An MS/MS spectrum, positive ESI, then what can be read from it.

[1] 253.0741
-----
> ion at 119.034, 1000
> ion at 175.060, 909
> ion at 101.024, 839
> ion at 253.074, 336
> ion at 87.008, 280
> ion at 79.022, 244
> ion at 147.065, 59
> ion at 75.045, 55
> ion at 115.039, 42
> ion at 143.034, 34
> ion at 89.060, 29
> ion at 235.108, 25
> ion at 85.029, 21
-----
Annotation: Main product ions: 175.060 C7H11O5+, 119.034 C4H7O4+. Formula only (level 4): C9H16O6S, [M+H]+. Elutes at 0.9 min.

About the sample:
Source given for the study: environmental samples
Instrument: Q Exactive
Material: seawater dissolved organic matter
Setting: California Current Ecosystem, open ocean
Extract: solid-phase extraction, PPL cartridge
Data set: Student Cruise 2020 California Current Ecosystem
Tags: DOM, Ocean, CCE
Repository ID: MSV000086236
